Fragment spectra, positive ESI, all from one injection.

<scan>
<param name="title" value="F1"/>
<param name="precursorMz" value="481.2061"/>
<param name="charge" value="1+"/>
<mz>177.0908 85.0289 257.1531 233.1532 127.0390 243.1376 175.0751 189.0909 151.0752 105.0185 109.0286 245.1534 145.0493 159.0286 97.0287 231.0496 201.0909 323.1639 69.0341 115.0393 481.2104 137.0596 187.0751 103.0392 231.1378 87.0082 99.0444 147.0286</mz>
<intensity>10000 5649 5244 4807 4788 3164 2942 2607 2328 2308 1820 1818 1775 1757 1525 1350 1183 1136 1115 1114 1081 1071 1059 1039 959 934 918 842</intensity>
<annotation>"C11H13O2+" "C4H5O2+" "" "C15H21O2+" "C6H7O3+" "C16H19O2+" "C11H11O2+" "C12H13O2+" "C9H11O2+" "C3H5O4+" "C6H5O2+" "C16H21O2+" "C6H9O4+" "C6H7O5+" "C5H5O2+" "C9H11O7+" "C13H13O2+" "C21H23O3+" "C4H5O+" "C5H7O3+" "C24H33O10+ (precursor)" "C8H9O2+" "C12H11O2+" "C4H7O3+" "C15H19O2+" "C3H3O3+" "C5H7O2+" "C5H7O5+"</annotation>
</scan>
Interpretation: Ion C24H33O10+, likely [M+H]+ of C24H32O10; structure open. Confidence 0.92. tR 352 s.

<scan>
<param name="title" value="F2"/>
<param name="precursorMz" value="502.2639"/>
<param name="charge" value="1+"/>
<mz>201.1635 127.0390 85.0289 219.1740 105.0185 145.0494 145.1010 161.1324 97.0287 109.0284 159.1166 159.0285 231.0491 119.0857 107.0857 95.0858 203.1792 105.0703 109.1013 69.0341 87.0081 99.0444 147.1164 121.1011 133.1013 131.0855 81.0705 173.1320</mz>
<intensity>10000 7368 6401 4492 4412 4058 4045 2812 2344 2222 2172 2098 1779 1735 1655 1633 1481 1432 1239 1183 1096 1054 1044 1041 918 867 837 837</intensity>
<annotation>"C15H21+" "C6H7O3+" "C4H5O2+" "C15H23O+" "C3H5O4+" "C6H9O4+" "C11H13+" "C12H17+" "C5H5O2+" "C6H5O2+" "C12H15+" "C6H7O5+" "" "C9H11+" "C8H11+" "C7H11+" "C15H23+" "C8H9+" "C8H13+" "C4H5O+" "C3H3O3+" "C5H7O2+" "C11H15+" "C9H13+" "C10H13+" "C10H11+" "C6H9+" "C13H17+"</annotation>
</scan>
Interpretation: Ion C24H40NO10+, likely [M+NH4]+ of C24H36O10; structure open. Class: Prenol lipids. Confidence 0.98. tR 352 s.

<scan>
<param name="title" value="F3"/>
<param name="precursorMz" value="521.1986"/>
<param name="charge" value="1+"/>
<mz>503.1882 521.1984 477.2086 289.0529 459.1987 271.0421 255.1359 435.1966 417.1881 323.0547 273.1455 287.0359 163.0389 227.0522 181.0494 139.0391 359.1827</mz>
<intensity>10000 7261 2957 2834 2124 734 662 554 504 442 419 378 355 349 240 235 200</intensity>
<annotation>"C24H32NaO10+" "C24H34NaO11+ (precursor)" "" "C9H14NaO9+" "C23H32NaO8+" "C9H12NaO8+" "C15H20NaO2+" "" "C21H30NaO7+" "" "" "" "" "" "" "" ""</annotation>
</scan>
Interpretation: Ion C24H34NaO11+, likely [M+Na]+ of C24H34O11; structure open. Class: Prenol lipids. Confidence 0.96. tR 353 s.

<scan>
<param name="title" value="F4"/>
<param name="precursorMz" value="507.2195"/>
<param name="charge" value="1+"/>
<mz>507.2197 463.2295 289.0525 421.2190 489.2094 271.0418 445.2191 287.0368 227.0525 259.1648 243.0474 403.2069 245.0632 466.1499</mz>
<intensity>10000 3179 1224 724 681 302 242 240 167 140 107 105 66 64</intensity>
<annotation>"C24H36NaO10+ (precursor)" "C23H36NaO8+" "" "" "C24H34NaO9+" "" "C23H34NaO7+" "" "C8H12NaO6+" "" "" "" "" ""</annotation>
</scan>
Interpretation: Ion C24H36NaO10+, likely [M+Na]+ of C24H36O10; structure open. Class: Prenol lipids. Confidence 0.96. tR 353 s.

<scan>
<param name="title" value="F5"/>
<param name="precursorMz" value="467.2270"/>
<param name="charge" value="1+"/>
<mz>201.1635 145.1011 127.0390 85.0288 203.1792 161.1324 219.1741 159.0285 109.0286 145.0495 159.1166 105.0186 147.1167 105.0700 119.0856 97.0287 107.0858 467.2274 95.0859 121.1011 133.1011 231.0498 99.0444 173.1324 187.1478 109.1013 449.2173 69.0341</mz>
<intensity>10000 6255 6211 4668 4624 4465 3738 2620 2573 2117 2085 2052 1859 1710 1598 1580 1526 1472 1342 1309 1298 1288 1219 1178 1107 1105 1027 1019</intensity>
<annotation>"C15H21+" "C11H13+" "C6H7O3+" "C4H5O2+" "C15H23+" "C12H17+" "C15H23O+" "C6H7O5+" "C6H5O2+" "C6H9O4+" "C12H15+" "C3H5O4+" "C11H15+" "C8H9+" "C9H11+" "C5H5O2+" "C8H11+" "C24H35O9+ (precursor)" "C7H11+" "C9H13+" "C10H13+" "C9H11O7+" "C5H7O2+" "C13H17+" "C14H19+" "C8H13+" "C24H33O8+" "C4H5O+"</annotation>
</scan>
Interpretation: The ion is C24H35O9+. Class: Prenol lipids. Confidence 0.99. tR 353 s.

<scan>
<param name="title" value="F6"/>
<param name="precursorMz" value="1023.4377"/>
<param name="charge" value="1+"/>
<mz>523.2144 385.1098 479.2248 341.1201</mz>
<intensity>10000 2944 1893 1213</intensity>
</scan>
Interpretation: No confident match or formula. tR 354 s.

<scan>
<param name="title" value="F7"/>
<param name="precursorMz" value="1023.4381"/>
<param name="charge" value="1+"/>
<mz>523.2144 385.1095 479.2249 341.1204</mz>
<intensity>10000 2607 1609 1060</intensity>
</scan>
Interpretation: No confident match or formula. tR 355 s.

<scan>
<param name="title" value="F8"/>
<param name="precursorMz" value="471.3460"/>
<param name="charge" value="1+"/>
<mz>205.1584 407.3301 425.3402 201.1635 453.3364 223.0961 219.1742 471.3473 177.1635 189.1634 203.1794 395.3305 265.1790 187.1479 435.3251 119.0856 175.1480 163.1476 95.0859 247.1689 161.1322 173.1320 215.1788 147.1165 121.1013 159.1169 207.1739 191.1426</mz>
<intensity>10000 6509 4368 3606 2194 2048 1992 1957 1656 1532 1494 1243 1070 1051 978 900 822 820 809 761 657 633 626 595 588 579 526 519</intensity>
<annotation>"C14H21O+" "" "" "C15H21+" "C30H45O3+" "C12H15O4+" "C15H23O+" "C30H47O4+ (precursor)" "C13H21+" "C14H21+" "C15H23+" "C28H43O+" "" "C14H19+" "C30H43O2+" "C9H11+" "C13H19+" "C12H19+" "C7H11+" "C16H23O2+" "C12H17+" "C13H17+" "" "C11H15+" "C9H13+" "C12H15+" "C14H23O+" "C13H19O+"</annotation>
</scan>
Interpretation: The ion is C30H47O4+. Class: Prenol lipids. Confidence 1.00. tR 356 s.
Chance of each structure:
- 0.30 euscaphic acid, CC1CCC2(C(=O)O)CCC3(C)C(=CCC4C5(C)CC(O)C(O)C(C)(C)C5CCC43C)C2C1(C)O as [M+H-H2O]+
- 0.04 Goreishic acid I, CC1=C2C3=CCC4C5(C)CC(O)C(O)C(C)(C)C5CCC4(C)C3(C)CCC2(C(=O)O)CCC1C as [M+H]+
- 0.03 3-Oxopomolic acid, CC1CCC2(C(=O)O)CCC3(C)C(=CCC4C5(C)CCC(=O)C(C)(C)C5CCC43C)C2C1(C)O as [M+H]+
- 0.63 something else

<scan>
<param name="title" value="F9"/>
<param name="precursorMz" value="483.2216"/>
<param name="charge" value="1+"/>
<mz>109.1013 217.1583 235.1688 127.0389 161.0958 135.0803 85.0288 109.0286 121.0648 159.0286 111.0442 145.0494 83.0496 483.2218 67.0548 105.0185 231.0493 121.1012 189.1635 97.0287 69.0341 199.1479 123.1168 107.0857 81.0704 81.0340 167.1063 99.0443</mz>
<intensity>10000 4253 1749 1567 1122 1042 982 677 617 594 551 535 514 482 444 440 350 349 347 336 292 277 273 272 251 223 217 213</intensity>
<annotation>"C8H13+" "C15H21O+" "" "C6H7O3+" "C11H13O+" "C9H11O+" "C4H5O2+" "C6H5O2+" "C8H9O+" "C6H7O5+" "C6H7O2+" "C6H9O4+" "C5H7O+" "C24H35O10+ (precursor)" "C5H7+" "C3H5O4+" "" "" "" "" "" "" "" "" "" "" "" ""</annotation>
</scan>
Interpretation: The ion is C24H35O10+. Class: Prenol lipids. Confidence 0.97. tR 356 s.

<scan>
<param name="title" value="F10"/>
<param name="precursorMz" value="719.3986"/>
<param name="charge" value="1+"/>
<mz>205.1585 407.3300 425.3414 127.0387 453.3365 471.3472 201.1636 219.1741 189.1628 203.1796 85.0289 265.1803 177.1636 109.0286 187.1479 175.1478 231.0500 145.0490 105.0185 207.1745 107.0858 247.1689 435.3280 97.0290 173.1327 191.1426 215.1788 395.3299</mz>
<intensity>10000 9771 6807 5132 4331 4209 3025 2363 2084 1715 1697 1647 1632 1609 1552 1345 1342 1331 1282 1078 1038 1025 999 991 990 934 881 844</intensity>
<annotation>"C14H21O+" "" "C29H45O2+" "C6H7O3+" "C30H45O3+" "C30H47O4+" "C15H21+" "C15H23O+" "" "C15H23+" "C4H5O2+" "C16H25O3+" "C13H21+" "C6H5O2+" "C14H19+" "C13H19+" "C9H11O7+" "C6H9O4+" "C3H5O4+" "C14H23O+" "C8H11+" "C16H23O2+" "C30H43O2+" "C5H5O2+" "C13H17+" "C13H19O+" "" ""</annotation>
</scan>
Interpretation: The ion is C39H59O12+. Confidence 0.93. tR 356 s.

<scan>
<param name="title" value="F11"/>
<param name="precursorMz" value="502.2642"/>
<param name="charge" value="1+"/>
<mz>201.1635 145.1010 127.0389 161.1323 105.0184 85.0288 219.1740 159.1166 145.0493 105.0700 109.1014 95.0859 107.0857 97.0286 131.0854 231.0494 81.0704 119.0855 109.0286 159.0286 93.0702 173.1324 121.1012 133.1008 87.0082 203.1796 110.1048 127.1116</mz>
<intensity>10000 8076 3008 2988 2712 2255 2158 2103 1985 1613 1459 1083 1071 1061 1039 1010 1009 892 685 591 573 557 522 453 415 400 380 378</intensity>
<annotation>"C15H21+" "C11H13+" "C6H7O3+" "C12H17+" "C3H5O4+" "C4H5O2+" "C15H23O+" "C12H15+" "C6H9O4+" "C8H9+" "C8H13+" "C7H11+" "C8H11+" "C5H5O2+" "C10H11+" "" "C6H9+" "C9H11+" "C6H5O2+" "C6H7O5+" "C7H9+" "C13H17+" "C9H13+" "C10H13+" "C3H3O3+" "C15H23+" "" ""</annotation>
</scan>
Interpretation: Ion C24H40NO10+, likely [M+NH4]+ of C24H36O10; structure open. Class: Prenol lipids. Confidence 0.98. tR 356 s.

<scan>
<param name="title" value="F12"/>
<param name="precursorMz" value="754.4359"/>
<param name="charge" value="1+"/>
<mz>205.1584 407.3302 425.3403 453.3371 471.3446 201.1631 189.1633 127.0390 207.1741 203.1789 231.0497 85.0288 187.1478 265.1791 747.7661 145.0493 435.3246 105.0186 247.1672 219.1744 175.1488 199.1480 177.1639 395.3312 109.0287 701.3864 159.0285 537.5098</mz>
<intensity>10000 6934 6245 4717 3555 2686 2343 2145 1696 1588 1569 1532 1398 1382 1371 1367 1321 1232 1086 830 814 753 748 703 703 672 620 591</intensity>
<annotation>"C14H21O+" "C29H43O+" "" "C30H45O3+" "" "" "" "C6H7O3+" "C14H23O+" "" "C9H11O7+" "C4H5O2+" "C14H19+" "" "" "C6H9O4+" "" "C3H5O4+" "" "C15H23O+" "C13H19+" "C15H19+" "C13H21+" "C28H43O+" "C6H5O2+" "" "C6H7O5+" ""</annotation>
</scan>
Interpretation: Ion C39H64NO13+, likely [M+NH4]+ of C39H60O13; structure open. Class: Prenol lipids. Confidence 0.97. tR 357 s.

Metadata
Species: Thymus praecox
Acquired on: Orbitrap Fusion
Study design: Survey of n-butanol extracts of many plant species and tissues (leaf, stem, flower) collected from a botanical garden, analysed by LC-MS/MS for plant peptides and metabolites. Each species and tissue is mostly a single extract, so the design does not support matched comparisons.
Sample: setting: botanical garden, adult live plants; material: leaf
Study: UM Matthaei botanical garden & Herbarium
